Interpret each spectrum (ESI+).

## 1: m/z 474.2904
1. moz=59.050 rel_int=37
2. moz=69.034 rel_int=36
3. moz=69.083 rel_int=17
4. moz=73.029 rel_int=55 annotation=C3H5O2+
5. moz=87.044 rel_int=999 annotation=C4H7O2+
6. moz=89.060 rel_int=410 annotation=C4H9O2+
7. moz=95.049 rel_int=39
8. moz=103.039 rel_int=124 annotation=C4H7O3+
9. moz=113.060 rel_int=117 annotation=C6H9O2+
10. moz=121.838 rel_int=22
11. moz=131.070 rel_int=80 annotation=C6H11O3+
12. moz=133.086 rel_int=211 annotation=C6H13O3+
13. moz=157.087 rel_int=23
14. moz=175.097 rel_int=46 annotation=C8H15O4+
15. moz=285.867 rel_int=21
16. moz=373.085 rel_int=22
17. moz=429.235 rel_int=31
Interpretation: C20H44NO11+; most likely C20H40O11 as [M+NH4]+. No structure assigned. Retention 2.5 min.
Candidates for C20H40O11 [M+NH4]+, with the chance of each: 0.23 CC(=O)OCCOCCOCCOCCOCCOCCOCCOCCOCCO (in silico) | 0.77 other

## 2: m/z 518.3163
1. moz=67.075 rel_int=33
2. moz=73.029 rel_int=57 annotation=C3H5O2+
3. moz=73.065 rel_int=37
4. moz=87.044 rel_int=999 annotation=C4H7O2+
5. moz=89.060 rel_int=579 annotation=C4H9O2+
6. moz=103.039 rel_int=230 annotation=C4H7O3+
7. moz=113.060 rel_int=166 annotation=C6H9O2+
8. moz=131.071 rel_int=117 annotation=C6H11O3+
9. moz=133.086 rel_int=375 annotation=C6H13O3+
10. moz=175.096 rel_int=65 annotation=C8H15O4+
11. moz=177.112 rel_int=105 annotation=C8H17O4+
12. moz=181.049 rel_int=41 annotation=C9H9O4+
13. moz=191.090 rel_int=36
14. moz=287.997 rel_int=39
15. moz=446.224 rel_int=37
Interpretation: C22H48NO12+; most likely C22H44O12 as [M+NH4]+. No structure assigned. Retention 2.6 min.
Candidates, with the chance of each: 0.10 COC(=O)CCOCCOCCOCCOCCOCCOCCOCCOCCOCCO as [M+NH4]+ | 0.07 OCCOCCOCCOCCOCCOC=COCCOCCOCCOCCOCCO as [M+NH4]+ (in silico) | 0.03 NOCCOCCOCCOCCOCCOCCOCCOCCOCCOCCOCCO as [M+H]+ | 0.80 other

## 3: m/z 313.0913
1. moz=55.018 rel_int=22
2. moz=57.034 rel_int=18
3. moz=69.034 rel_int=99 annotation=C4H5O+
4. moz=71.013 rel_int=17
5. moz=71.050 rel_int=20
6. moz=81.034 rel_int=115 annotation=C5H5O+
7. moz=85.029 rel_int=78 annotation=C4H5O2+
8. moz=87.044 rel_int=11
9. moz=89.059 rel_int=15
10. moz=93.034 rel_int=11
11. moz=95.049 rel_int=13
12. moz=97.028 rel_int=84 annotation=C5H5O2+
13. moz=97.065 rel_int=11
14. moz=99.044 rel_int=23
15. moz=109.029 rel_int=85 annotation=C6H5O2+
16. moz=111.044 rel_int=30
17. moz=115.039 rel_int=37
18. moz=123.043 rel_int=13
19. moz=125.059 rel_int=55 annotation=C7H9O2+
20. moz=127.039 rel_int=12
21. moz=131.049 rel_int=11
22. moz=137.060 rel_int=18
23. moz=140.047 rel_int=49
24. moz=149.060 rel_int=12
25. moz=151.039 rel_int=999 annotation=C8H7O3+
26. moz=151.075 rel_int=29
27. moz=155.070 rel_int=36
28. moz=169.049 rel_int=58 annotation=C8H9O4+
29. moz=171.065 rel_int=18
30. moz=181.049 rel_int=579 annotation=C9H9O4+
31. moz=189.091 rel_int=20
32. moz=199.060 rel_int=26
33. moz=209.117 rel_int=22
34. moz=295.081 rel_int=137 annotation=C14H15O7+ loss of H2O
35. moz=313.092 rel_int=31 annotation=C14H17O8+ (precursor)
Interpretation: The ion is C14H17O8+. Retention 2.8 min.

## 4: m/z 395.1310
1. moz=87.044 rel_int=11
2. moz=106.865 rel_int=7
3. moz=148.989 rel_int=9
4. moz=167.071 rel_int=8
5. moz=183.099 rel_int=17 annotation=C8H16NaO3+
6. moz=185.043 rel_int=10
7. moz=233.078 rel_int=330 annotation=C11H14NaO4+
8. moz=261.074 rel_int=45 annotation=C12H14NaO5+
9. moz=321.095 rel_int=61 annotation=C14H18NaO7+ loss of C3H6O2
10. moz=395.131 rel_int=999 annotation=C17H24NaO9+ (precursor)
Interpretation: C17H24NaO9+; most likely C17H24O9 as [M+Na]+. No structure assigned. Retention 2.8 min.

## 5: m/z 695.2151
1. moz=81.034 rel_int=138 annotation=C5H5O+
2. moz=83.049 rel_int=87 annotation=C5H7O+
3. moz=87.044 rel_int=175 annotation=C4H7O2+
4. moz=89.060 rel_int=66 annotation=C4H9O2+
5. moz=131.085 rel_int=62 annotation=C10H11+
6. moz=223.170 rel_int=65 annotation=C14H23O2+
7. moz=370.095 rel_int=70
8. moz=549.158 rel_int=999 annotation=C24H30NaO13+
9. moz=571.744 rel_int=74
10. moz=668.697 rel_int=68
11. moz=695.212 rel_int=155 annotation=C30H40NaO17+ (precursor)
Interpretation: C30H40NaO17+; most likely C30H40O17 as [M+Na]+. No structure assigned. Likely class: Tannins. This ion alone may not settle the call. Retention 2.9 min.

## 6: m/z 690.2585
1. moz=71.049 rel_int=45 annotation=C4H7O+
2. moz=79.054 rel_int=36
3. moz=81.070 rel_int=45 annotation=C6H9+
4. moz=83.049 rel_int=71 annotation=C5H7O+
5. moz=85.029 rel_int=87 annotation=C4H5O2+
6. moz=91.054 rel_int=39
7. moz=95.049 rel_int=40 annotation=C6H7O+
8. moz=124.941 rel_int=33
9. moz=129.054 rel_int=52 annotation=C6H9O3+
10. moz=144.089 rel_int=40
11. moz=153.055 rel_int=44 annotation=C8H9O3+
12. moz=155.070 rel_int=45 annotation=C8H11O3+
13. moz=164.092 rel_int=49 annotation=C6H14NO4+
14. moz=181.049 rel_int=999 annotation=C9H9O4+
15. moz=185.081 rel_int=141 annotation=C9H13O4+
16. moz=199.060 rel_int=123 annotation=C9H11O5+
17. moz=325.090 rel_int=89
18. moz=344.262 rel_int=44
19. moz=437.526 rel_int=45
20. moz=653.220 rel_int=42
Interpretation: C30H44NO17+; most likely C30H40O17 as [M+NH4]+. No structure assigned. Likely class: Tannins. Retention 2.9 min.
Candidates for C30H40O17 [M+NH4]+, with the chance of each: 0.07 COc1cc(OC)c(OC2OC(COC(=O)c3cc(OC)c(OC4OC(C)C(O)C(O)C4O)c(OC)c3)C(O)C(O)C2O)c(OC)c1 (in silico) | 0.06 COc1cc(OC2OC(COC(=O)c3cc(OC)c(OC4OC(C)C(O)C(O)C4O)c(OC)c3)C(O)C(O)C2O)cc(OC)c1OC (in silico) | 0.87 other

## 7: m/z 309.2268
1. moz=57.034 rel_int=123 annotation=C3H5O+
2. moz=59.050 rel_int=999 annotation=C3H7O+
3. moz=67.055 rel_int=77 annotation=C5H7+
4. moz=71.049 rel_int=90 annotation=C4H7O+
5. moz=79.054 rel_int=55 annotation=C6H7+
6. moz=81.070 rel_int=148 annotation=C6H9+
7. moz=89.060 rel_int=81 annotation=C4H9O2+
8. moz=93.070 rel_int=118 annotation=C7H9+
9. moz=95.049 rel_int=89 annotation=C6H7O+
10. moz=95.085 rel_int=136 annotation=C7H11+
11. moz=99.044 rel_int=165 annotation=C5H7O2+
12. moz=99.080 rel_int=173 annotation=C6H11O+
13. moz=105.070 rel_int=75 annotation=C8H9+
14. moz=109.065 rel_int=155 annotation=C7H9O+
15. moz=111.081 rel_int=77 annotation=C7H11O+
16. moz=117.091 rel_int=221 annotation=C6H13O2+
17. moz=121.065 rel_int=59 annotation=C8H9O+
18. moz=121.101 rel_int=102 annotation=C9H13+
19. moz=123.080 rel_int=98 annotation=C8H11O+
20. moz=125.060 rel_int=94 annotation=C7H9O2+
21. moz=125.096 rel_int=93 annotation=C8H13O+
22. moz=127.076 rel_int=61 annotation=C7H11O2+
23. moz=133.101 rel_int=62 annotation=C10H13+
24. moz=135.081 rel_int=54 annotation=C9H11O+
25. moz=137.059 rel_int=59 annotation=C8H9O2+
26. moz=139.075 rel_int=73 annotation=C8H11O2+
27. moz=145.101 rel_int=63 annotation=C11H13+
28. moz=149.096 rel_int=70 annotation=C10H13O+
29. moz=153.091 rel_int=58 annotation=C9H13O2+
30. moz=163.112 rel_int=77 annotation=C11H15O+
31. moz=165.091 rel_int=75 annotation=C10H13O2+
32. moz=205.122 rel_int=93
33. moz=245.047 rel_int=95
34. moz=273.184 rel_int=89
35. moz=291.157 rel_int=250
36. moz=291.195 rel_int=233
Interpretation: C15H33O6+; most likely C15H32O6 as [M+H]+. No structure assigned. Retention 3.1 min.

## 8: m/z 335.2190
1. moz=107.085 rel_int=12
2. moz=125.096 rel_int=16
3. moz=155.106 rel_int=9
4. moz=235.094 rel_int=26
5. moz=277.177 rel_int=800 annotation=C15H26NaO3+ loss of C3H6O
6. moz=317.174 rel_int=8
7. moz=317.209 rel_int=22
8. moz=335.220 rel_int=999 annotation=C18H32NaO4+ (precursor)
Interpretation: C18H32NaO4+; most likely C18H32O4 as [M+Na]+. No structure assigned. Retention 3.6 min.

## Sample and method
Organism or sample type: Homo sapiens
Mass spectrometer: Q Exactive
Preparation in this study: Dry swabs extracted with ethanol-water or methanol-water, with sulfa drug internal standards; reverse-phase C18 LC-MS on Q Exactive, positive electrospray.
Extract: ethanol-water (1:1)
Clinical group: Staphylococcus aureus device infection
Material: nasal cavity swab
Treatment: bacteriophage therapy with antibiotics
Time: day 26
Method: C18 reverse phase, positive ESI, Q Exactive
Dataset: Bacteriophage
Tags: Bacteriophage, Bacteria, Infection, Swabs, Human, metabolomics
